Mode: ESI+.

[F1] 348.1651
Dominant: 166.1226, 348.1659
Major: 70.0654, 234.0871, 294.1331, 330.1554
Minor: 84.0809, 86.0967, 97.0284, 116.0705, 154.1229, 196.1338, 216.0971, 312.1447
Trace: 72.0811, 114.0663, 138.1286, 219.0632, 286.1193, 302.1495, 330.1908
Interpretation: Ion formula C15H26NO8+; adduct and structure open. tR 1.2 min.
Peak formulas, by exact mass: 348.1659 = C15H26NO8+ precursor; 330.1554 = C15H24NO7+ (loss of H2O); 312.1447 = C15H22NO6+ (loss of 2 H2O); 294.1331 = C15H20NO5+ (loss of 3 H2O); 196.1338 = C11H18NO2+; 166.1226 = C10H16NO+; 154.1229 = C9H16NO+; 138.1286 = C9H16N+; 116.0705 = C5H10NO2+; 97.0284 = C5H5O2+; 86.0967 = C5H12N+; 84.0809 = C5H10N+; 72.0811 = C4H10N+; 70.0654 = C4H8N+
Possible structures for C15H25NO8 [M+H]+ (probability): O=C(O)CC1(CNC(=O)C2OC(O)C(O)C(O)C2O)CCCCC1 (in silico), p=16%; not listed, p=84%

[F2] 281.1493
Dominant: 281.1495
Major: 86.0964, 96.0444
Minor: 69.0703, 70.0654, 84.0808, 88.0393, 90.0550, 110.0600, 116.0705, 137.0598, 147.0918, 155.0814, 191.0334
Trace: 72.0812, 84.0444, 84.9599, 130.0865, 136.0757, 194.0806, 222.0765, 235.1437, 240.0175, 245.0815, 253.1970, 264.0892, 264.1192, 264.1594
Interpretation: Ion formula C14H21N2O4+; adduct and structure open. Class: Carboxylic acids and derivatives. tR 1.2 min.
Peak formulas, by exact mass: 281.1495 = C14H21N2O4+ precursor; 235.1437 = C13H19N2O2+ (loss of CH2O2); 222.0765 = C11H12NO4+ (loss of C3H9N); 194.0806 = C10H12NO3+ (loss of C4H9NO); 155.0814 = C7H11N2O2+; 147.0918 = C9H11N2+; 137.0598 = C8H9O2+; 136.0757 = C8H10NO+; 130.0865 = C6H12NO2+; 116.0705 = C5H10NO2+; 110.0600 = C6H8NO+; 96.0444 = C5H6NO+; 90.0550 = C3H8NO2+; 88.0393 = C3H6NO2+; 86.0964 = C5H12N+; 84.0808 = C5H10N+; 84.0444 = C4H6NO+; 72.0812 = C4H10N+; 70.0654 = C4H8N+; 69.0703 = C5H9+

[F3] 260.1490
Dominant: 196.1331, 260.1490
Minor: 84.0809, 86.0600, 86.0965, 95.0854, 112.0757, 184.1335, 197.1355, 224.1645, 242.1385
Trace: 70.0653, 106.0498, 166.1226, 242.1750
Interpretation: C12H22NO5+; most likely C12H21NO5 as [M+H]+. No structure assigned. Class: Carboxylic acids and derivatives. tR 1.2 min.
Peak formulas, by exact mass: 260.1490 = C12H22NO5+ precursor; 242.1385 = C12H20NO4+ (loss of H2O); 196.1331 = C11H18NO2+ (loss of CH2O2 + H2O); 184.1335 = C10H18NO2+ (loss of C2H4O3); 166.1226 = C10H16NO+ (loss of C2H6O4); 112.0757 = C6H10NO+; 106.0498 = C3H8NO3+; 95.0854 = C7H11+; 86.0965 = C5H12N+; 86.0600 = C4H8NO+; 84.0809 = C5H10N+; 70.0653 = C4H8N+

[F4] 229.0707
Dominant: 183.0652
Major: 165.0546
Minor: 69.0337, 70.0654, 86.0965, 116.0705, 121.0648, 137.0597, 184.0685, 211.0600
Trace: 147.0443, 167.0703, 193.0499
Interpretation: Best formula C10H12O6 as [M+H]+; not identified further. tR 1.2 min.
Peak formulas, by exact mass: 211.0600 = C10H11O5+ (loss of H2O); 193.0499 = C10H9O4+ (loss of 2 H2O); 183.0652 = C9H11O4+ (loss of CH2O2); 167.0703 = C9H11O3+ (loss of CH2O3); 165.0546 = C9H9O3+ (loss of CH2O2 + H2O); 147.0443 = C9H7O2+ (loss of CH6O4); 137.0597 = C8H9O2+ (loss of C2H4O4); 121.0648 = C8H9O+; 69.0337 = C4H5O+

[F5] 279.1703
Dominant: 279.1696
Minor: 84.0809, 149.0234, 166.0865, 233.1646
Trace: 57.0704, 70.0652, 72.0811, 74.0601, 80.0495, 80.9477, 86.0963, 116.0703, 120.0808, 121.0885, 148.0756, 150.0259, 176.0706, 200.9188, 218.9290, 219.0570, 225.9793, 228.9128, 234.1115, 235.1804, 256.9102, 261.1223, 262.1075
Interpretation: Tentative composition C15H23N2O3+. tR 1.2 min.
Peak formulas, by exact mass: 279.1696 = C15H23N2O3+ precursor; 235.1804 = C14H23N2O+ (loss of CO2); 234.1115 = C13H16NO3+ (loss of C2H7N); 233.1646 = C14H21N2O+ (loss of CH2O2); 176.0706 = C10H10NO2+; 166.0865 = C9H12NO2+; 149.0234 = C8H5O3+; 148.0756 = C9H10NO+; 121.0885 = C8H11N+•; 120.0808 = C8H10N+; 116.0703 = C5H10NO2+; 86.0963 = C5H12N+; 84.0809 = C5H10N+; 80.0495 = C5H6N+; 74.0601 = C3H8NO+; 72.0811 = C4H10N+; 70.0652 = C4H8N+; 57.0704 = C4H9+

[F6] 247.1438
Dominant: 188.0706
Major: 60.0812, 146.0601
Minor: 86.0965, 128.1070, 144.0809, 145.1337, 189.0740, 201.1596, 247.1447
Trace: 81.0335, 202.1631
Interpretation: Level 3: C14H18N2O2 | [M+H]+ | Hypaphorine or isomer | O=C([O-])C(Cc1c[nH]c2ccccc12)[N+](C)(C)C. Belongs to Carboxylic acids and derivatives. tR 1.3 min.
Peak formulas, by exact mass: 247.1447 = C14H19N2O2+ precursor; 188.0706 = C11H10NO2+ (loss of C3H9N); 146.0601 = C9H8NO+; 144.0809 = C10H10N+; 60.0812 = C3H10N+

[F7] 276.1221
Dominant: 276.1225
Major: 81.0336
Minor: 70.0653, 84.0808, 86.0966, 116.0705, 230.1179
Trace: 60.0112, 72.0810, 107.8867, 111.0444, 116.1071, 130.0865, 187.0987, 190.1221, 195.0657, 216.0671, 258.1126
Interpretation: Tentative composition C15H18NO4+. tR 1.3 min.
Peak formulas, by exact mass: 276.1225 = C15H18NO4+ precursor; 258.1126 = C15H16NO3+ (loss of H2O); 230.1179 = C14H16NO2+ (loss of CH2O2); 195.0657 = C10H11O4+ (loss of C5H7N); 190.1221 = C12H16NO+ (loss of C3H2O3); 130.0865 = C6H12NO2+; 116.0705 = C5H10NO2+; 111.0444 = C6H7O2+; 86.0966 = C5H12N+; 84.0808 = C5H10N+; 81.0336 = C5H5O+; 72.0810 = C4H10N+; 70.0653 = C4H8N+

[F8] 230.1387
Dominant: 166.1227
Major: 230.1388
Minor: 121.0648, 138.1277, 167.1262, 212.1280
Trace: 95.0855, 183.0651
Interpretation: C11H20NO4+; most likely C11H19NO4 as [M+H]+. No structure assigned. tR 1.3 min.
Peak formulas, by exact mass: 230.1388 = C11H20NO4+ precursor; 212.1280 = C11H18NO3+ (loss of H2O); 166.1227 = C10H16NO+ (loss of CH2O2 + H2O); 138.1277 = C9H16N+ (loss of C2H4O4); 121.0648 = C8H9O+; 95.0855 = C7H11+
Possible structures for C11H19NO4 [M+H]+ (probability): O=C(O)CNCC1(CC(=O)O)CCCCC1 (in silico), p=13%; CCCCCCC(=CC(=O)O)NCC(=O)O (in silico), p=3%; not listed, p=84%

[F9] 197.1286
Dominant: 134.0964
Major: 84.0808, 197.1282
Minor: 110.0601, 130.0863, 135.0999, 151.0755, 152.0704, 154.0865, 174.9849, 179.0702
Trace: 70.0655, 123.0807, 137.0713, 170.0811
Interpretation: C10H17N2O2+; most likely C10H16N2O2 as [M+H]+. No structure assigned. tR 1.3 min.
Peak formulas, by exact mass: 197.1282 = C10H17N2O2+ precursor; 154.0865 = C8H12NO2+ (loss of C2H5N); 152.0704 = C8H10NO2+ (loss of C2H7N); 151.0755 = C9H11O2+ (loss of CH6N2); 137.0713 = C7H9N2O+ (loss of C3H8O); 134.0964 = C9H12N+ (loss of CH5NO2); 130.0863 = C6H12NO2+ (loss of C4H5N); 123.0807 = C8H11O+ (loss of C2H6N2O); 110.0601 = C6H8NO+ (loss of C4H9NO); 84.0808 = C5H10N+; 70.0655 = C4H8N+
Possible structures for C10H16N2O2 [M+H]+ (probability): alpha-Amino-1H-pyrrole-1-hexanoic acid, NC(CCCCn1cccc1)C(=O)O, p=35%; Amyclenomycin, NC1C=CC(CCC(N)C(=O)O)C=C1, p=6%; not listed, p=59%

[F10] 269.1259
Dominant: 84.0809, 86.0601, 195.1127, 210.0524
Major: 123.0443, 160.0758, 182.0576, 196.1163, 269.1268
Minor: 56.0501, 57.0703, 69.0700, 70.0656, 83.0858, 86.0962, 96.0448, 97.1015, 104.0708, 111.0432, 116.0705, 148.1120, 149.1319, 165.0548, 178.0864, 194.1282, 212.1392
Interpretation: Ion formula C14H18N2NaO2+; adduct and structure open. Another ion of the same compound would help confirm this. tR 1.3 min.
Peak formulas, by exact mass: 269.1268 = C14H18N2NaO2+ precursor; 210.0524 = C11H9NNaO2+ (loss of C3H9N); 195.1127 = C10H15N2O2+ (loss of C4H3Na); 182.0576 = C10H9NNaO+ (loss of C4H9NO); 178.0864 = C10H12NO2+ (loss of C4H6NNa); 165.0548 = C10H8NNa+•; 160.0758 = C10H10NO+; 149.1319 = C11H17+; 148.1120 = C10H14N+; 123.0443 = C7H7O2+; 116.0705 = C5H10NO2+; 111.0432 = C6H7O2+; 104.0708 = C4H10NO2+; 97.1015 = C7H13+; 96.0448 = C5H6NO+; 86.0962 = C5H12N+; 86.0601 = C4H8NO+; 84.0809 = C5H10N+; 83.0858 = C6H11+; 70.0656 = C4H8N+; 69.0700 = C5H9+; 57.0703 = C4H9+; 56.0501 = C3H6N+

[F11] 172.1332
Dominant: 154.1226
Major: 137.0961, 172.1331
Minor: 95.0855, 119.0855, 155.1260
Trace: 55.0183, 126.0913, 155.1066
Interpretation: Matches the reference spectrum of gabapentin. Formula C9H17NO2, ion [M+H]+, structure NCC1(CC(=O)O)CCCCC1. Compound class: Organic acids and derivatives > Carboxylic acids and derivatives. tR 1.4 min.
Peak formulas, by exact mass: 172.1331 = C9H18NO2+ precursor; 155.1066 = C9H15O2+ (loss of NH3); 154.1226 = C9H16NO+ (loss of H2O); 137.0961 = C9H13O+ (loss of H2O + NH3); 119.0855 = C9H11+ (loss of 2 H2O + NH3); 95.0855 = C7H11+ (loss of C2H7NO2); 55.0183 = C3H3O+

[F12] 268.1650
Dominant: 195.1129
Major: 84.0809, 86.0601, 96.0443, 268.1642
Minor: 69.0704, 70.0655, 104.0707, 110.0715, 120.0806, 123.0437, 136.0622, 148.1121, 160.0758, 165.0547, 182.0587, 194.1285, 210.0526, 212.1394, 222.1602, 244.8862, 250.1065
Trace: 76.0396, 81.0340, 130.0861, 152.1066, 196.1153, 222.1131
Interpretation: Tentative composition C13H22N3O3+. tR 1.4 min.
Peak formulas, by exact mass: 268.1642 = C13H22N3O3+ precursor; 222.1602 = C12H20N3O+ (loss of CH2O2); 222.1131 = C12H16NO3+ (loss of CH6N2); 212.1394 = C10H18N3O2+ (loss of C3H4O); 195.1129 = C10H15N2O2+ (loss of C3H7NO); 194.1285 = C10H16N3O+ (loss of C3H6O2); 165.0547 = C9H9O3+; 160.0758 = C10H10NO+; 152.1066 = C9H14NO+; 148.1121 = C10H14N+; 130.0861 = C6H12NO2+; 123.0437 = C7H7O2+; 120.0806 = C8H10N+; 110.0715 = C5H8N3+; 104.0707 = C4H10NO2+; 96.0443 = C5H6NO+; 86.0601 = C4H8NO+; 84.0809 = C5H10N+; 81.0340 = C5H5O+; 76.0396 = C2H6NO2+; 70.0655 = C4H8N+; 69.0704 = C5H9+

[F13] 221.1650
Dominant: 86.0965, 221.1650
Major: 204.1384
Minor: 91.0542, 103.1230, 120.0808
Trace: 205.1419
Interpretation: C13H21N2O+; most likely C13H20N2O as [M+H]+. No structure assigned. Class: Benzene and substituted derivatives. tR 1.4 min.
Peak formulas, by exact mass: 221.1650 = C13H21N2O+ precursor; 204.1384 = C13H18NO+ (loss of NH3); 120.0808 = C8H10N+; 103.1230 = C5H15N2+; 91.0542 = C7H7+; 86.0965 = C5H12N+
Possible structures for C13H20N2O [M+H]+ (probability): N-(5-aminopentyl)-2-phenylacetamide, NCCCCCNC(=O)Cc1ccccc1 (in silico), p=23%; not listed, p=77%

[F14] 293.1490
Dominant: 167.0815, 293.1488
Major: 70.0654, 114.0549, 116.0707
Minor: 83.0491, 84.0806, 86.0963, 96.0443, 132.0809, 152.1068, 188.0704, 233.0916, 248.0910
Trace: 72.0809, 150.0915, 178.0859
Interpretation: Ion formula C15H21N2O4+; adduct and structure open. Class: Carboxylic acids and derivatives. tR 1.4 min.
Peak formulas, by exact mass: 293.1488 = C15H21N2O4+ precursor; 248.0910 = C13H14NO4+ (loss of C2H7N); 233.0916 = C12H13N2O3+ (loss of C3H8O); 188.0704 = C11H10NO2+; 178.0859 = C10H12NO2+; 167.0815 = C8H11N2O2+; 152.1068 = C9H14NO+; 150.0915 = C9H12NO+; 132.0809 = C9H10N+; 116.0707 = C5H10NO2+; 114.0549 = C5H8NO2+; 96.0443 = C5H6NO+; 86.0963 = C5H12N+; 84.0806 = C5H10N+; 83.0491 = C5H7O+; 72.0809 = C4H10N+; 70.0654 = C4H8N+
Possible structures for C15H20N2O4 [M+H]+ (probability): O=C(O)C1CCCN1C(=O)CCCCn1ccccc1=O, p=17%; not listed, p=83%

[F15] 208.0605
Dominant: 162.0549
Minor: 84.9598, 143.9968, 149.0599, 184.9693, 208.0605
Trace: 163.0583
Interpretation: C10H10NO4+; most likely C10H9NO4 as [M+H]+. No structure assigned. tR 1.4 min.
Peak formulas, by exact mass: 208.0605 = C10H10NO4+ precursor; 162.0549 = C9H8NO2+ (loss of CH2O2); 149.0599 = C9H9O2+ (loss of CHNO2)

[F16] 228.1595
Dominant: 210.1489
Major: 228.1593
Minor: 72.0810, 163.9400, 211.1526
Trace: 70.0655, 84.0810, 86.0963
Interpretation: C12H22NO3+; most likely C12H21NO3 as [M+H]+. No structure assigned. tR 1.4 min.
Peak formulas, by exact mass: 228.1593 = C12H22NO3+ precursor; 210.1489 = C12H20NO2+ (loss of H2O); 86.0963 = C5H12N+; 84.0810 = C5H10N+; 72.0810 = C4H10N+; 70.0655 = C4H8N+

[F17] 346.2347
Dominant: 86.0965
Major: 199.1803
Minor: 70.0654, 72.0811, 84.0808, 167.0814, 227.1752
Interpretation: C16H32N3O5+; most likely C16H31N3O5 as [M+H]+. No structure assigned. Class: Polypeptides. tR 1.4 min.
Peak formulas, by exact mass: 227.1752 = C12H23N2O2+; 199.1803 = C11H23N2O+; 167.0814 = C8H11N2O2+; 86.0965 = C5H12N+; 84.0808 = C5H10N+; 72.0811 = C4H10N+; 70.0654 = C4H8N+

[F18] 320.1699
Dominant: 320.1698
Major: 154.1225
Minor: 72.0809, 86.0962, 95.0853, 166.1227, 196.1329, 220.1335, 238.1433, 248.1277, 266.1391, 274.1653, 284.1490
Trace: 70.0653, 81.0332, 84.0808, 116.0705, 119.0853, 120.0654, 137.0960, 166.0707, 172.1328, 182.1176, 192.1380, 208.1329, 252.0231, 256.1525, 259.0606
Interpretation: C14H26NO7+; most likely C14H25NO7 as [M+H]+. No structure assigned. tR 1.5 min.
Peak formulas, by exact mass: 320.1698 = C14H26NO7+ precursor; 284.1490 = C14H22NO5+ (loss of 2 H2O); 274.1653 = C13H24NO5+ (loss of CH2O2); 266.1391 = C14H20NO4+ (loss of 3 H2O); 248.1277 = C14H18NO3+ (loss of H8O4); 238.1433 = C13H20NO3+ (loss of CH6O4); 220.1335 = C13H18NO2+; 208.1329 = C12H18NO2+; 196.1329 = C11H18NO2+; 192.1380 = C12H18NO+; 182.1176 = C10H16NO2+; 172.1328 = C9H18NO2+; 166.1227 = C10H16NO+; 166.0707 = C5H12NO5+; 154.1225 = C9H16NO+; 137.0960 = C9H13O+; 120.0654 = C4H10NO3+; 119.0853 = C9H11+; 116.0705 = C5H10NO2+; 95.0853 = C7H11+; 86.0962 = C5H12N+; 84.0808 = C5H10N+; 81.0332 = C5H5O+; 72.0809 = C4H10N+; 70.0653 = C4H8N+
Possible structures for C14H25NO7 [M+H]+ (probability): O=C(O)CC1(CNCC(O)C(O)C(O)C(=O)O)CCCCC1 (in silico), p=6%; O=C(O)CC1(CNC(=O)C(O)C(O)C(O)CO)CCCCC1 (in silico), p=5%; not listed, p=89%

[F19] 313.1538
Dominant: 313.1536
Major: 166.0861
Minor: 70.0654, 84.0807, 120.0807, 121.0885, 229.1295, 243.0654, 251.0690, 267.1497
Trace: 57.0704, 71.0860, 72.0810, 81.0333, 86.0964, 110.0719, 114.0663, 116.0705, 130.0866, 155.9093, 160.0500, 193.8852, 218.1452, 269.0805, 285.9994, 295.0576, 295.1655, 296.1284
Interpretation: C18H21N2O3+; most likely C18H20N2O3 as [M+H]+. No structure assigned. Class: Carboxylic acids and derivatives. tR 1.5 min.
Peak formulas, by exact mass: 313.1536 = C18H21N2O3+ precursor; 296.1284 = C18H18NO3+ (loss of NH3); 267.1497 = C17H19N2O+ (loss of CH2O2); 166.0861 = C9H12NO2+; 130.0866 = C6H12NO2+; 121.0885 = C8H11N+•; 120.0807 = C8H10N+; 116.0705 = C5H10NO2+; 86.0964 = C5H12N+; 84.0807 = C5H10N+; 81.0333 = C5H5O+; 72.0810 = C4H10N+; 71.0860 = C5H11+; 70.0654 = C4H8N+; 57.0704 = C4H9+
Possible structures for C18H20N2O3 [M+H]+ (probability): Phe-Phe, NC(Cc1ccccc1)C(=O)NC(Cc1ccccc1)C(=O)O, p=26%; not listed, p=74%

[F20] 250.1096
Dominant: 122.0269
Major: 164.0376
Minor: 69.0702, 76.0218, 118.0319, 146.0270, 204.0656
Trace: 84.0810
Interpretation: C10H20NO4S+; most likely C10H19NO4S as [M+H]+. No structure assigned. tR 1.5 min.
Peak formulas, by exact mass: 164.0376 = C5H10NO3S+ (loss of C5H10O); 146.0270 = C5H8NO2S+; 122.0269 = C3H8NO2S+; 118.0319 = C4H8NOS+; 84.0810 = C5H10N+; 76.0218 = C2H6NS+; 69.0702 = C5H9+
Possible structures for C10H19NO4S [M+H]+ (probability): N-acetylfelinine*, CC(=O)NC(CSC(C)(C)CCO)C(=O)O, p=17%; CC(=O)NC(CSCCC(C)(C)O)C(=O)O, p=4%; not listed, p=79%

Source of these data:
Sample origin: Homo sapiens
Instrument: Q Exactive
Preparation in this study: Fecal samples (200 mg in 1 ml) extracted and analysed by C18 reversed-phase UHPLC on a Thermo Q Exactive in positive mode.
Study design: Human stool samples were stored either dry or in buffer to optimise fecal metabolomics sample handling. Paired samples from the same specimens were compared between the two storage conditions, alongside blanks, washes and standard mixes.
Sample: material: stool; method: C18 RP UHPLC positive, Q Exactive; treatment: stored dry (no buffer)
Project: Neurogerm Core buffer-stored samples.
Repository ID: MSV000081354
